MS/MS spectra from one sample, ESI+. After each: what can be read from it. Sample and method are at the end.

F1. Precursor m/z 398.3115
89.060 100 <C4H9O2+>
57.070 48 <C4H9+>
133.086 42 <C6H13O3+>
187.170 13 <C11H23O2+>
381.285 10 <C19H41O7+ (NH3 lost)>
73.065 6 <C4H9O+>
283.175 6 <C12H27O7+>
177.113 6 <C8H17O4+>
90.063 5
99.117 5 <C7H15+>
Ion C19H44NO7+, likely [M+NH4]+ of C19H40O7; structure open. Class: Organooxygen compounds. RT = 4.4 min.
Candidates for C19H40O7 [M+NH4]+, with the chance of each: CCCCCCCOCCOCCOCCOCCOCCOCCO, p=0.35 | none of these, p=0.65

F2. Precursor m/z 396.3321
195.123 100 <C8H19O5+>
89.060 76 <C4H9O2+>
133.086 37 <C6H13O3+>
196.127 13
379.315 10
151.097 9 <C6H15O4+>
177.113 7 <C8H17O4+>
107.070 7 <C4H11O3+>
91.889 4
134.089 3
Ion C20H46NO6+, likely [M+NH4]+ of C20H42O6; structure open. RT = 4.3 min.
Candidates for C20H42O6 [M+NH4]+, with the chance of each: OCCCCCCCCCCCCOCCOCCOCCOCCO, p=0.11 | CCCCCCCCCCCC(O)OCCOCCOCCOCCO (in silico), p=0.03 | none of these, p=0.86

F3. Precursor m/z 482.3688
89.060 100 <C4H9O2+>
133.086 53 <C6H13O3+>
283.175 51 <C12H27O7+>
183.175 32 <C12H23O+>
83.086 9 <C6H11+>
177.113 9 <C8H17O4+>
109.101 9 <C8H13+>
97.101 8 <C7H13+>
101.060 8 <C5H9O2+>
69.070 7 <C5H9+>
Ion C24H52NO8+, likely [M+NH4]+ of C24H48O8; structure open. RT = 4.5 min

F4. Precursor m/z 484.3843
89.060 100 <C4H9O2+>
133.086 65 <C6H13O3+>
283.175 48 <C12H27O7+>
97.101 19 <C7H13+>
177.112 18 <C8H17O4+>
239.149 16 <C10H23O6+>
111.117 15 <C8H15+>
195.123 14 <C8H19O5+>
69.070 12 <C5H9+>
83.086 10 <C6H11+>
Ion C24H54NO8+, likely [M+NH4]+ of C24H50O8; structure open. RT = 4.5 min.
Candidates for C24H50O8 [M+NH4]+, with the chance of each: OCCCCCCCCCCCCOCCOCCOCCOCCOCCOCCO, p=0.26 | CCCCCCCCCCC(O)COCCOCCOCCOCCOCCOCCO, p=0.06 | none of these, p=0.68

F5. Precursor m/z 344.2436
291.196 100 <C18H27O3+ (2 H2O + NH3 lost)>
109.065 82 <C7H9O+>
123.081 60 <C8H11O+>
292.199 23
240.232 17 <C15H30NO+>
95.016 15
95.049 15 <C6H7O+>
81.070 10 <C6H9+>
95.086 9 <C7H11+>
309.206 9 <C18H29O4+ (H2O + NH3 lost)>
Ion C18H34NO5+, likely [M+NH4]+ of C18H30O5; structure open. RT = 4.3 min

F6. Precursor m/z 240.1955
95.086 100 <C7H11+>
81.070 59 <C6H9+>
223.169 40 <C14H23O2+ (NH3 lost)>
121.101 37 <C9H13+>
109.101 36 <C8H13+>
100.112 36
107.086 31 <C8H11+>
69.070 23 <C5H9+>
67.055 22 <C5H7+>
93.070 21 <C7H9+>
Composition C14H26NO2+; not identified further. RT = 4.2 min

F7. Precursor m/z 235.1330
235.133 100 <C14H19O3+ (precursor)>
57.070 90 <C4H9+>
179.071 61 <C10H11O3+ (C4H8 lost)>
161.060 13 <C10H9O2+ (C4H10O lost)>
217.123 11 <C14H17O2+ (H2O lost)>
219.175 10
109.101 10 <C8H13+>
149.060 9 <C9H9O2+ (C5H10O lost)>
95.086 9 <C7H11+>
107.086 9 <C8H11+>
Composition C14H19O3+; not identified further. RT = 4.5 min

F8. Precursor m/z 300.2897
69.070 100 <C5H9+>
83.086 89 <C6H11+>
97.101 86 <C7H13+>
57.070 81 <C4H9+>
267.195 59
71.086 52 <C5H11+>
111.117 47 <C8H15+>
85.101 40 <C6H13+>
95.086 30 <C7H11+>
167.994 29
Composition C18H38NO2+; not identified further. RT = 4.4 min

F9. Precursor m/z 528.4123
89.060 100 <C4H9O2+>
133.086 70 <C6H13O3+>
327.201 30 <C14H31O8+>
87.044 23 <C4H7O2+>
59.050 21 <C3H7O+>
177.113 16 <C8H17O4+>
97.101 13 <C7H13+>
195.123 10 <C8H19O5+>
151.097 10 <C6H15O4+>
90.063 10
Ion C26H58NO9+, likely [M+NH4]+ of C26H54O9; structure open. RT = 4.5 min.
Candidates for C26H54O9 [M+NH4]+, with the chance of each: CCCCCCCCCCC(O)COCCOCCOCCOCCOCCOCCOCCO, p=0.15 | OCCCCCCCCCCCCOCCOCCOCCOCCOCCOCCOCCO (in silico), p=0.05 | CCCCCCCCCCCC(O)OCCOCCOCCOCCOCCOCCOCCO (in silico), p=0.03 | none of these, p=0.77

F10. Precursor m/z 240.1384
91.054 100 <C7H7+>
240.138 27 <C16H18NO+ (precursor)>
120.081 19 <C8H10N+>
181.101 17 <C14H13+ (C2H5NO lost)>
100.112 11
92.058 9
95.086 9 <C7H11+>
81.070 9 <C6H9+>
223.170 6
109.101 6 <C8H13+>
Ion C16H18NO+, likely [M+H]+ of C16H17NO; structure open. RT = 4.4 min.
Candidates for C16H17NO [M+H]+, with the chance of each: N,N-dibenzylacetamide, CC(=O)N(Cc1ccccc1)Cc1ccccc1, p=0.46 | none of these, p=0.54

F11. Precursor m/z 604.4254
89.060 100 <C4H9O2+>
133.086 42 <C6H13O3+>
85.101 29 <C6H13+>
87.044 13 <C4H7O2+>
177.113 11 <C8H17O4+>
73.065 9 <C4H9O+>
173.154 8 <C10H21O2+>
69.070 7 <C5H9+>
117.091 7 <C6H13O2+>
129.128 6 <C8H17O+>
Ion C28H62NO12+, likely [M+NH4]+ of C28H58O12; structure open. Class: Organooxygen compounds. RT = 4.2 min.
Candidates for C28H58O12 [M+NH4]+, with the chance of each: CCCCCCOCCOCCOCCOCCOCCOCCOCCOCCOCCOCCOCCO, p=0.49 | CCC(C)CCOCCOCCOCCOCCOCCOCCOCCOCCOCCOCCOCCO (in silico), p=0.04 | none of these, p=0.47

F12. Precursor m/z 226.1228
91.054 100 <C7H7+>
90.977 45
226.123 13 <C15H16NO+ (precursor)>
181.102 8 <C14H13+ (CH3NO lost)>
148.076 8 <C9H10NO+ (C6H6 lost)>
92.058 7
100.112 5
95.086 4 <C7H11+>
158.964 3
81.070 3
Composition C15H16NO+; not identified further. RT = 4.3 min

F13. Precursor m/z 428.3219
89.060 100 <C4H9O2+>
85.101 41 <C6H13+>
133.086 40 <C6H13O3+>
177.112 10 <C8H17O4+>
411.295 9 <C20H43O8+ (NH3 lost)>
173.154 8 <C10H21O2+>
69.070 7 <C5H9+>
73.065 7 <C4H9O+>
217.180 6 <C12H25O3+>
90.063 5
Ion C20H46NO8+, likely [M+NH4]+ of C20H42O8; structure open. Class: Organooxygen compounds. RT = 4.1 min.
Candidates for C20H42O8 [M+NH4]+, with the chance of each: CCCCCCOCCOCCOCCOCCOCCOCCOCCO, p=0.47 | CCC(C)CCOCCOCCOCCOCCOCCOCCOCCO, p=0.12 | none of these, p=0.41

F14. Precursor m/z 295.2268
295.227 100 <C18H31O3+ (precursor)>
277.216 80 <C18H29O2+ (H2O lost)>
71.086 35 <C5H11+>
151.112 27 <C10H15O+>
99.081 24 <C6H11O+>
81.070 24 <C6H9+>
93.070 23 <C7H9+>
67.055 22 <C5H7+>
171.138 21 <C10H19O2+>
95.086 20 <C7H11+>
Composition C18H31O3+; not identified further. Class: Fatty Acyls. RT = 4.1 min

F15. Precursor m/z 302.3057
302.305 100 <C18H40NO2+ (precursor)>
256.263 35 <C16H34NO+ (C2H6O lost)>
73.029 25 <C3H5O2+>
230.248 22 <C14H32NO+ (C4H8O lost)>
88.076 11 <C4H10NO+>
113.060 10
257.267 9
57.070 9 <C4H9+>
72.081 9 <C4H10N+>
95.086 9 <C7H11+>
Composition C18H40NO2+; not identified further. RT = 4.3 min.
Candidates for C18H36O2 [M+NH4]+, with the chance of each: stearic acid, CCCCCCCCCCCCCCCCCC(=O)O, p=0.27 | none of these, p=0.73

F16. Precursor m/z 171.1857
100.112 100 <C6H14N+ (C4H9N lost)>
142.147 87
113.108 25 <C6H13N2+ (C4H10 lost)>
171.186 15 <C10H23N2+ (precursor)>
72.081 12 <C4H10N+ (C6H13N lost)>
86.097 9 <C5H12N+ (C5H11N lost)>
143.150 8
128.144 7 <C8H18N+ (C2H5N lost)>
101.116 7
57.070 5 <C4H9+>
Ion C10H23N2+, likely [M+H]+ of C10H22N2; structure open. RT = 4.3 min.
Candidates for C10H22N2 [M+H]+, with the chance of each: N,N,N',N'-tetraethylethene-1,2-diamine, CCN(C=CN(CC)CC)CC, p=0.17 | none of these, p=0.83

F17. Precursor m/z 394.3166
195.123 100 <C8H19O5+>
89.060 54 <C4H9O2+>
183.175 45 <C12H23O+>
133.086 29 <C6H13O3+>
151.097 17 <C6H15O4+>
95.086 15 <C7H11+>
97.101 11 <C7H13+>
165.164 11 <C12H21+>
109.102 10 <C8H13+>
85.065 8 <C5H9O+>
Ion C20H44NO6+, likely [M+NH4]+ of C20H40O6; structure open. RT = 4.5 min

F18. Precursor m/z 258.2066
240.196 100 <C14H26NO2+ (H2O lost)>
95.086 28 <C7H11+>
194.191 24 <C13H24N+ (CH2O2 + H2O lost)>
81.070 20 <C6H9+>
241.199 18
69.070 17 <C5H9+>
83.086 15 <C6H11+>
106.086 14 <C4H12NO2+>
177.164 14 <C13H21+ (CH7NO3 lost)>
113.060 14 <C6H9O2+>
Ion C14H28NO3+, likely [M+H]+ of C14H27NO3; structure open. Class: Fatty Acyls. RT = 4.1 min.
Candidates for C14H27NO3 [M+H]+, with the chance of each: 14-amino-14-oxotetradecanoic acid, NC(=O)CCCCCCCCCCCCC(=O)O (in silico), p=0.12 | 14-amino-7-oxotetradecanoic acid, NCCCCCCCC(=O)CCCCCC(=O)O, p=0.06 | none of these, p=0.82

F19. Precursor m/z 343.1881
57.070 100 <C4H9+>
98.984 58 <H4O4P+>
143.011 52 <C2H8O5P+>
243.099 52 <C8H20O6P+>
83.086 42 <C6H11+>
55.055 37 <C4H7+>
101.096 30 <C6H13O+>
95.016 26
125.000 26 <C2H6O4P+>
199.073 18 <C6H16O5P+>
Ion C14H32O7P+, likely [M+H]+ of C14H31O7P; structure open. Class: Organic phosphoric acids and derivatives. RT = 4.1 min.
Candidates for C14H31O7P [M+H]+, with the chance of each: bis(2-butoxyethyl) 2-hydroxyethyl phosphate, CCCCOCCOP(=O)(OCCO)OCCOCCCC, p=0.30 | CCCCOCCOCCOP(=O)(O)OCCOCCCC (in silico), p=0.11 | none of these, p=0.59

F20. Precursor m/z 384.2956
89.060 100 <C4H9O2+>
85.101 37 <C6H13+>
133.086 33 <C6H13O3+>
367.268 13
177.112 11 <C8H17O4+>
173.154 8 <C10H21O2+>
90.063 6
69.070 6 <C5H9+>
57.070 5 <C4H9+>
73.065 4 <C4H9O+>
Ion C18H42NO7+, likely [M+NH4]+ of C18H38O7; structure open. Class: Organooxygen compounds. RT = 4.0 min.
Candidates for C18H38O7 [M+NH4]+, with the chance of each: CCCCCCOCCOCCOCCOCCOCCOCCO, p=0.16 | CCC(C)CCOCCOCCOCCOCCOCCOCCO, p=0.10 | CC(C)CCCOCCOCCOCCOCCOCCOCCO (in silico), p=0.04 | none of these, p=0.70

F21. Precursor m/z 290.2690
290.269 100 <C16H36NO3+ (precursor)>
242.248 35 <C15H32NO+ (CH4O2 lost)>
88.076 8 <C4H10NO+>
74.060 7 <C3H8NO+>
122.081 7 <C4H12NO3+>
243.251 6
56.050 6 <C3H6N+>
58.066 5 <C3H8N+>
118.086 4 <C5H12NO2+>
57.070 3 <C4H9+>
Composition C16H36NO3+; not identified further. Class: Organonitrogen compounds. RT = 4.3 min

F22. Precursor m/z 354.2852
89.060 100 <C4H9O2+>
57.070 56 <C4H9+>
133.086 44 <C6H13O3+>
337.258 24 <C17H37O6+ (NH3 lost)>
315.110 11
239.149 9 <C10H23O6+>
187.170 7 <C11H23O2+>
177.112 7 <C8H17O4+>
82.945 7
90.977 6
Ion C17H40NO6+, likely [M+NH4]+ of C17H36O6; structure open. Class: Organooxygen compounds. RT = 4.4 min.
Candidates for C17H36O6 [M+NH4]+, with the chance of each: 2-[2-[2-[2-(2-heptoxyethoxy)ethoxy]ethoxy]ethoxy]ethanol, CCCCCCCOCCOCCOCCOCCOCCO, p=0.17 | CCC(C)CCCOCCOCCOCCOCCOCCO, p=0.06 | CC(C)CCCCOCCOCCOCCOCCOCCO, p=0.05 | none of these, p=0.72

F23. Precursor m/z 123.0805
79.018 100 <C5H3O+ (C3H8 lost)>
88.023 50
123.081 49 <C8H11O+ (precursor)>
56.965 32
70.013 25
81.070 12 <C6H9+ (C2H2O lost)>
83.061 8
100.024 5
107.060 4
81.015 4
Ion C8H11O+, likely [M+H]+ of C8H10O; structure open. RT = 4.2 min

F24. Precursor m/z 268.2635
268.264 100 <C17H34NO+ (precursor)>
69.070 72 <C5H9+>
83.086 55 <C6H11+>
226.253 52 <C15H32N+ (C2H2O lost)>
95.086 41 <C7H11+>
97.101 38 <C7H13+>
109.101 31 <C8H13+>
57.070 29 <C4H9+>
116.053 27
81.070 25 <C6H9+>
Composition C17H34NO+; not identified further. RT = 4.6 min

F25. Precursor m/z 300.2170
149.096 100 <C10H13O+>
121.065 32 <C8H9O+>
150.100 12
207.138 7 <C13H19O2+ (C3H11NO2 lost)>
113.060 7 <C6H9O2+>
267.196 6
59.050 6 <C3H7O+>
83.086 5 <C6H11+>
69.070 4 <C5H9+>
81.070 4 <C6H9+>
Composition C16H30NO4+; not identified further. RT = 4.5 min

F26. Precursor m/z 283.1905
149.096 100 <C10H13O+>
121.065 49 <C8H9O+>
150.100 13
80.948 10
83.086 9 <C6H11+>
109.065 8 <C7H9O+>
69.070 8 <C5H9+>
81.070 7 <C6H9+>
57.070 7 <C4H9+>
267.196 6
Ion C16H27O4+, likely [M+H]+ of C16H26O4; structure open. RT = 4.6 min

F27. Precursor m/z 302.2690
302.269 100 <C17H36NO3+ (precursor)>
256.264 23 <C16H34NO+ (CH2O2 lost)>
73.029 17 <C3H5O2+>
230.248 14 <C14H32NO+ (C3H4O2 lost)>
88.076 10 <C4H10NO+>
57.070 6 <C4H9+>
267.195 5
102.091 4 <C5H12NO+>
95.086 4 <C7H11+>
257.267 4
Composition C17H36NO3+; not identified further. RT = 4.4 min

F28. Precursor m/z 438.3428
239.149 100 <C10H23O6+>
89.060 90 <C4H9O2+>
133.086 54 <C6H13O3+>
183.175 51 <C12H23O+>
95.086 16 <C7H11+>
97.101 15 <C7H13+>
165.164 14 <C12H21+>
195.124 12 <C8H19O5+>
109.101 12 <C8H13+>
83.086 12 <C6H11+>
Ion C22H48NO7+, likely [M+NH4]+ of C22H44O7; structure open. Class: Organooxygen compounds. RT = 4.5 min

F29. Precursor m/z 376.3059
295.227 100 <C18H31O3+ (C2H11NO2 lost)>
277.216 36 <C18H29O2+ (C2H13NO3 lost)>
121.101 22 <C9H13+>
296.230 19
95.086 17 <C7H11+>
113.096 13 <C7H13O+>
313.238 13 <C18H33O4+ (C2H9NO lost)>
139.112 12 <C9H15O+>
81.070 12 <C6H9+>
165.128 11 <C11H17O+>
Ion C20H42NO5+, likely [M+NH4]+ of C20H38O5; structure open. RT = 4.4 min

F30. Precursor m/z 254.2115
69.070 100 <C5H9+>
83.086 79 <C6H11+>
95.086 75 <C7H11+>
212.238 70
81.070 69 <C6H9+>
57.070 68 <C4H9+>
97.101 63 <C7H13+>
109.101 61 <C8H13+>
121.101 61 <C9H13+>
254.212 51 <C15H28NO2+ (precursor)>
Composition C15H28NO2+; not identified further. RT = 4.4 min

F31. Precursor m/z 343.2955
240.232 100 <C15H30NO+>
241.236 17
109.065 14 <C7H9O+>
291.195 11
95.016 4
95.086 4
109.101 3
81.070 2
95.049 2
292.199 2
Composition C19H39N2O3+; not identified further. Class: Carboxylic acids and derivatives. RT = 4.2 min

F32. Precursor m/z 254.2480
254.248 100 <C16H32NO+ (precursor)>
69.070 37 <C5H9+>
83.086 31 <C6H11+>
57.070 23 <C4H9+>
95.086 22 <C7H11+>
212.237 20 <C14H30N+ (C2H2O lost)>
137.096 18 <C9H13O+>
121.101 16 <C9H13+>
81.070 16 <C6H9+>
97.101 16 <C7H13+>
Composition C16H32NO+; not identified further. RT = 4.3 min

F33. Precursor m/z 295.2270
295.227 100 <C18H31O3+ (precursor)>
277.216 65 <C18H29O2+ (H2O lost)>
95.086 22 <C7H11+>
71.086 21 <C5H11+>
151.112 19 <C10H15O+>
81.070 19 <C6H9+>
67.055 19 <C5H7+>
109.101 18 <C8H13+>
278.220 18
93.070 18 <C7H9+>
Composition C18H31O3+; not identified further. Class: Fatty Acyls. RT = 4.5 min

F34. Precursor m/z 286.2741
83.086 100 <C6H11+>
69.070 97 <C5H9+>
57.070 58 <C4H9+>
71.086 44 <C5H11+>
226.253 44 <C15H32N+ (C2H4O2 lost)>
97.101 43 <C7H13+>
111.117 40 <C8H15+>
95.086 28 <C7H11+>
55.055 27 <C4H7+>
85.101 27 <C6H13+>
Composition C17H36NO2+; not identified further. RT = 4.2 min

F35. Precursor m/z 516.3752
89.060 100 <C4H9O2+>
85.101 46 <C6H13+>
133.086 37 <C6H13O3+>
177.113 14 <C8H17O4+>
173.154 9 <C10H21O2+>
90.063 8
57.070 7 <C4H9+>
69.070 7 <C5H9+>
87.044 6 <C4H7O2+>
129.128 6 <C8H17O+>
Ion C24H54NO10+, likely [M+NH4]+ of C24H50O10; structure open. Class: Organooxygen compounds. RT = 4.1 min.
Candidates for C24H50O10 [M+NH4]+, with the chance of each: CCCCCCOCCOCCOCCOCCOCCOCCOCCOCCOCCO, p=0.47 | CCC(C)CCOCCOCCOCCOCCOCCOCCOCCOCCOCCO (in silico), p=0.03 | none of these, p=0.50

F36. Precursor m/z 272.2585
254.248 100 <C16H32NO+ (H2O lost)>
272.258 31 <C16H34NO2+ (precursor)>
255.251 19
100.076 17 <C5H10NO+>
86.060 7 <C4H8NO+>
88.076 4 <C4H10NO+>
57.070 4
106.086 3
256.265 3
70.065 2
Ion C16H34NO2+, likely [M+H]+ of C16H33NO2; structure open. RT = 4.3 min.
Candidates for C16H33NO2 [M+H]+, with the chance of each: CCCCCCCCCCCCN1CCOC(O)C1 (in silico), p=0.11 | none of these, p=0.89

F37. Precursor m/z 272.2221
100.076 100
231.138 86
254.248 79
95.086 78 <C7H11+>
237.185 74 <C15H25O2+ (H2O + NH3 lost)>
149.096 71 <C10H13O+>
104.071 64
90.977 63
88.076 59
58.066 53
Composition C15H30NO3+; not identified further. RT = 4.4 min

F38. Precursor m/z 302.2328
113.060 100 <C6H9O2+>
72.081 80
267.195 52 <C16H27O3+ (H2O + NH3 lost)>
203.180 52 <C15H23+ (CH9NO4 lost)>
95.086 48 <C7H11+>
81.070 46 <C6H9+>
109.101 45 <C8H13+>
83.086 43 <C6H11+>
85.065 39 <C5H9O+>
69.070 34 <C5H9+>
Composition C16H32NO4+; not identified further. RT = 4.3 min

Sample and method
MS platform: Q Exactive
Run details: run type: blank
Project: Mono-Colonized GF Reporter Mice
